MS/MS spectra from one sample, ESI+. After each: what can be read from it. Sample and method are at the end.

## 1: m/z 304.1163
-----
54.9145;2.0
70.0660;5.3 [C4H8N+]
72.0815;12.5 [C4H10N+]
84.0813;5.8 [C5H10N+]
86.0972;5.0 [C5H12N+]
101.9902;2.0
116.0707;3.2 [C5H10NO2+]
120.0813;5.1 [C8H10N+]
130.0652;3.2 [C9H8N+]
144.0813;2.4 [C10H10N+]
144.1019;3.1 [C7H14NO2+]
152.8955;2.5
159.0921;10.9
180.1029;3.1 [C10H14NO2+]
188.0711;4.9 [C11H10NO2+]
205.0987;2.5
268.0985;2.3
286.1098;2.5
287.1390;6.4
304.1161;100.0 [C14H19NNaO5+ (precursor)]
-----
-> C14H19NNaO5+; most likely C14H19NO5 as [M+Na]+. No structure assigned. This ion alone may not settle the call. (p = 0.92). Retention 135 s.

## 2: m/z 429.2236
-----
70.0659;100.0 [C4H8N+]
71.0133;5.9 [C3H3O2+]
72.0818;15.6 [C4H10N+]
77.0157;5.8
109.1390;6.0
137.0602;11.6 [C8H9O2+]
150.0916;21.1 [C9H12NO+]
179.0706;7.4 [C10H11O3+]
213.7564;7.0
248.1264;8.6
250.1440;23.9 [C14H20NO3+]
267.1695;11.0
302.9926;7.8
345.1811;79.9 [C19H25N2O4+ (CH8O4 lost)]
393.2034;11.9 [C20H29N2O6+ (2 H2O lost)]
398.1305;7.6
411.2109;21.6
-----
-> C20H33N2O8+; most likely C20H32N2O8 as [M+H]+. No structure assigned. (p = 0.90). Retention 43 s.
Chance of each structure for C20H32N2O8 [M+H]+: COc1cc(CCC(=O)NCCCCNCC(=O)C(O)C(O)C(O)CO)ccc1O (in silico) 0.22; none of these 0.78

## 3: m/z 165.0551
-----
91.0549;2.4
109.0651;5.0 [C7H9O+ (C2O2 lost)]
123.0445;32.7 [C7H7O2+ (C2H2O lost)]
137.0600;100.0 [C8H9O2+ (CO lost)]
165.0550;75.0 [C9H9O3+ (precursor)]
-----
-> The ion is C9H9O3+. (p = 1.00). Retention 63 s.

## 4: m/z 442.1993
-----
70.0659;17.3 [C4H8N+]
72.0815;14.4 [C4H10N+]
84.0814;18.0 [C5H10N+]
86.0970;11.0 [C5H12N+]
110.0714;6.0 [C5H8N3+]
115.8956;4.5
116.0710;15.1 [C5H10NO2+]
119.0734;18.4 [C8H9N+•]
130.0868;5.9 [C6H12NO2+]
136.0774;4.5
215.7865;4.4
252.1023;9.4 [C16H14NO2+]
254.1182;14.4 [C16H16NO2+]
269.1289;41.9 [C16H17N2O2+]
298.1079;12.2 [C17H16NO4+]
309.7494;7.6
309.7803;5.1
315.1344;100.0 [C17H19N2O4+]
315.1708;4.9 [C18H23N2O3+]
323.1743;6.0
414.2022;16.9 [C22H28N3O5+ (CO lost)]
425.1734;6.6 [C23H25N2O6+ (NH3 lost)]
-----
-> C23H28N3O6+; most likely C23H27N3O6 as [M+H]+. No structure assigned. (p = 0.95). Retention 131 s.
Chance of each structure for C23H27N3O6 [M+H]+: CC(C)C1NC(=O)C(N)Cc2ccc(O)c(c2)Oc2ccc(cc2)CC(C(=O)O)NC1=O (in silico) 0.17; none of these 0.83

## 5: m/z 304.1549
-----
84.0816;5.6 [C5H10N+]
85.0290;4.8 [C4H5O2+]
86.0970;6.8 [C5H12N+]
133.0572;4.0
173.0096;4.2
199.0749;4.2
242.1185;6.6 [C15H16NO2+ (C2H6O2 lost)]
268.1342;16.9 [C17H18NO2+ (2 H2O lost)]
286.1441;100.0 [C17H20NO3+ (H2O lost)]
304.1550;46.5 [C17H22NO4+ (precursor)]
-----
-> C17H22NO4+; most likely C17H21NO4 as [M+H]+. No structure assigned. (p = 0.99). Retention 60 s.
Chance of each structure for C17H21NO4 [M+H]+: Hydromorphinol, CN1CCC23c4c5ccc(O)c4OC2C(O)CCC3(O)C1C5 0.30; nor-6-Oxycodol, COc1ccc2c3c1OC1C(O)CCC4(O)C(C2)NCCC314 0.17; Oc1ccc2c3c1OC1C(O)CCC4(O)C(C2)NCCCC314 0.08; COc1ccc2c(c1O)C13CCNC(C2)C1(O)C=CC(O)C3 0.06; none of these 0.39

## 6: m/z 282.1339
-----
70.0659;3.6
84.0816;4.4 [C5H10N+]
86.0608;82.2 [C4H8NO+]
87.0447;15.0 [C4H7O2+]
104.0712;29.2 [C4H10NO2+]
108.0450;2.6
120.0812;5.4 [C8H10N+]
124.0876;2.9
125.0908;3.9
137.0600;100.0 [C8H9O2+]
158.0084;2.7
179.0706;95.8 [C10H11O3+]
206.0407;7.6
207.0434;7.7
282.1338;9.6 [C14H20NO5+ (precursor)]
-----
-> C14H20NO5+; most likely C14H19NO5 as [M+H]+. No structure assigned. (p = 0.98). Retention 136 s.
Chance of each structure for C14H19NO5 [M+H]+: COc1cc(CCC(=O)NCCCC(=O)O)ccc1O 0.48; none of these 0.52

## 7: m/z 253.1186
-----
60.0452;56.7 [C2H6NO+]
61.0430;4.5
61.9637;5.0
70.0662;10.8 [C4H8N+]
72.0816;4.4 [C4H10N+]
84.0818;14.9 [C5H10N+]
110.0722;10.0
120.0811;70.6 [C8H10N+]
131.0496;4.8 [C9H7O+]
148.1127;11.9
151.0398;8.9
165.0558;9.7
166.0865;100.0 [C9H12NO2+ (C3H5NO2 lost)]
168.8917;4.9
179.0717;8.7
207.0657;9.4
207.1142;21.7 [C11H15N2O2+ (CH2O2 lost)]
253.1180;27.5 [C12H17N2O4+ (precursor)]
-----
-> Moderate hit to Ser-phe, NC(CO)C(=O)NC(Cc1ccccc1)C(=O)O; C12H16N2O4 as [M+H]+. The formula is firmer than the structure. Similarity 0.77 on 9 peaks. Retention 42 s.

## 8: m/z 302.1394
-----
56.0503;12.2 [C3H6N+]
66.8911;2.8
72.0815;4.5 [C4H10N+]
84.0814;3.6
86.0972;2.9
179.9831;3.1
187.0759;27.2 [C12H11O2+]
197.0603;6.7 [C13H9O2+]
227.0945;13.3 [C14H13NO2+•]
229.0861;21.4 [C14H13O3+ (C3H7NO lost)]
242.1196;4.7
284.1286;100.0 [C17H18NO3+ (H2O lost)]
302.1386;51.7 [C17H20NO4+ (precursor)]
-----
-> C17H20NO4+; most likely C17H19NO4 as [M+H]+. No structure assigned. (p = 1.00). Retention 81 s.
Chance of each structure for C17H19NO4 [M+H]+: Noroxycodone, COc1ccc2c3c1OC1C(=O)CCC4(O)C(C2)NCCC314 0.42; Oxymorphone, CN1CCC23c4c5ccc(O)c4OC2C(=O)CCC3(O)C1C5 0.09; COc1ccc2c3c1OC1C(=O)CCC4C(NCCC314)C2O 0.08; COc1ccc2c3c1OC1C(O)CCC4(O)C5N(C)C25CC314 0.06; CC1CC(=O)C2Oc3c(O)ccc4c3C23CCNC(C4)C13O 0.05; none of these 0.30

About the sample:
Source: Homo sapiens
Instrument: Q Exactive
Clinical group: rheumatoid arthritis
Time: visit T1
Method: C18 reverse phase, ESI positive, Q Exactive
Treatment: anti-inflammatory diet
Material: feces
Extract: methanol-water (1:1)
Data set: Pilot Anti-inflammatory Diet in Rheumatoid Arthritis Patients with Active Disease
Tags: rheumatoid arthritis, diet
